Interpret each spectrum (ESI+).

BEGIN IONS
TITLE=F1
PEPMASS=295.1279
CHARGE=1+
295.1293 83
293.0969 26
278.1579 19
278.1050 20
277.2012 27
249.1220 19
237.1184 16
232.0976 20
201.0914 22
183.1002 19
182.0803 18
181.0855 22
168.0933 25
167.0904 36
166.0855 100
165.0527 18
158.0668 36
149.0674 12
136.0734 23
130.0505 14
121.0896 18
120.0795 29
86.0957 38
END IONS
C14H18N2O5, seen as [M+H]+; assigned to Glutamylphenylalanine, NC(CCC(=O)NC(Cc1ccccc1)C(=O)O)C(=O)O. Class: Carboxylic acids and derivatives. Eluted at 1.9 min.
Structure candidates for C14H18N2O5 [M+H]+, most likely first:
  Glutamylphenylalanine, NC(CCC(=O)NC(Cc1ccccc1)C(=O)O)C(=O)O (0.93)
  not listed (0.07)
Peaks:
  86.0957 = C5H12N+
  120.0795 = C8H10N+ phenylalanine immonium
  130.0505 = C5H8NO3+ (loss of C9H11NO2)
  166.0855 = C9H12NO2+ (loss of C5H7NO3)
  181.0855 = C10H13O3+ (loss of C4H6N2O2)
  182.0803 = C9H12NO3+ (loss of C5H7NO2)
  183.1002 = C10H15O3+ (loss of C4H4N2O2)
  201.0914 = C13H13O2+ (loss of CH6N2O3)
  232.0976 = C13H14NO3+ (loss of CH5NO2)
  249.1220 = C13H17N2O3+ (loss of CH2O2)
  278.1050 = C14H16NO5+ (loss of NH3)
  295.1293 = C14H19N2O5+ precursor

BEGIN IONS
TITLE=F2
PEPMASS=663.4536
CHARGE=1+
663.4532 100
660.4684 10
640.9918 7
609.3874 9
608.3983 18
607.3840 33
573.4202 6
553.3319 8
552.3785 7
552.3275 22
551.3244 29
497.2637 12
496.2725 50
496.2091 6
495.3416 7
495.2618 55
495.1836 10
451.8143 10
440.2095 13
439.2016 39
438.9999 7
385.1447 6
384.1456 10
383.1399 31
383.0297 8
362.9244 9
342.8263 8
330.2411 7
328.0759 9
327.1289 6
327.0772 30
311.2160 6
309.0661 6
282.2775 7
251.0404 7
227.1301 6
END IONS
The ion is C42H64O4P+. Class: Organic phosphoric acids and derivatives. Eluted at 8.9 min.
Peaks:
  309.0661 = C18H14O3P+
  383.1399 = C22H24O4P+
  439.2016 = C26H32O4P+
  495.2618 = C30H40O4P+ (loss of C12H24)
  551.3244 = C34H48O4P+ (loss of C8H16)
  663.4532 = C42H64O4P+ precursor

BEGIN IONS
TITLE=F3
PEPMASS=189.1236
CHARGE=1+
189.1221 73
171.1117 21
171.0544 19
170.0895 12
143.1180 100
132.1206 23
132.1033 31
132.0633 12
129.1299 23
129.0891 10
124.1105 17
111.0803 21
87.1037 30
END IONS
Likely formula C8H16N2O3 ([M+H]+, ion C8H17N2O3+). Eluted at 0.8 min.
Structure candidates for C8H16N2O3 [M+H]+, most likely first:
  Gly-Leu, CC(C)CC(NC(=O)CN)C(=O)O (0.28)
  Gly-Ile, CCC(C)C(NC(=O)CN)C(=O)O (0.05)
  not listed (0.67)
Peaks:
  111.0803 = C7H11O+ (loss of CH6N2O2)
  132.1033 = C6H14NO2+ (loss of C2H3NO)
  143.1180 = C7H15N2O+ (loss of CH2O2)
  171.1117 = C8H15N2O2+ (loss of H2O)
  189.1221 = C8H17N2O3+ precursor

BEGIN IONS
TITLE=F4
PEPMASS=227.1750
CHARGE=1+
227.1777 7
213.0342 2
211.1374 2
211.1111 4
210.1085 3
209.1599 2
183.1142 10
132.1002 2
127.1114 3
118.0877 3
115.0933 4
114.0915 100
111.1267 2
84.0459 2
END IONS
The ion is C12H23N2O2+. Eluted at 1.4 min.
Peaks:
  114.0915 = C6H12NO+ (loss of C6H11NO)
  183.1142 = C9H15N2O2+ (loss of C3H8)
  227.1777 = C12H23N2O2+ precursor

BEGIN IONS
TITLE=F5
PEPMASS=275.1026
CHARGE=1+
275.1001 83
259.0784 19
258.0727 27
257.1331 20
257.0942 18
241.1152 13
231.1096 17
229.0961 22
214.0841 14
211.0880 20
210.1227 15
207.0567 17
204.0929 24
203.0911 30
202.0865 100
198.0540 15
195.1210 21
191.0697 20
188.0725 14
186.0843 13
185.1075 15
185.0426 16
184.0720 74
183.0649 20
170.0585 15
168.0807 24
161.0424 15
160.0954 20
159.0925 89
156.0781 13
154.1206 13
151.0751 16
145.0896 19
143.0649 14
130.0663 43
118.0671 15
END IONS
Formula C14H14N2O4 ([M+H]+), rings plus double bonds: 9. No structure assigned. Eluted at 2.4 min.
Peaks:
  130.0663 = C9H8N+ (loss of C5H7NO4)
  151.0751 = C9H11O2+ (loss of C5H4N2O2)
  159.0925 = C10H11N2+ (loss of C4H4O4)
  168.0807 = C12H10N+ (loss of C2H5NO4)
  170.0585 = C11H8NO+ (loss of C3H7NO3)
  183.0649 = C9H11O4+ (loss of C5H4N2)
  185.1075 = C12H13N2+ (loss of C2H2O4)
  188.0725 = C11H10NO2+ (loss of C3H5NO2)
  191.0697 = C11H11O3+ (loss of C3H4N2O)
  198.0540 = C12H8NO2+ (loss of C2H7NO2)
  202.0865 = C12H12NO2+ (loss of C2H3NO2)
  207.0567 = C13H7N2O+ (loss of CH8O3)
  211.0880 = C13H11N2O+ (loss of CH2O2 + H2O)
  214.0841 = C13H12NO2+ (loss of CH3NO2)
  229.0961 = C13H13N2O2+ (loss of CH2O2)
  257.0942 = C14H13N2O3+ (loss of H2O)
  275.1001 = C14H15N2O4+ precursor

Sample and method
Sample origin: Homo sapiens
Acquired on: maXis
Run details: material: skin swab, chest; clinical group: healthy; method: reverse phase C18, positive ESI, Maxis Impact II; time: Week 10
Title: Lululemon clothes study
Accession: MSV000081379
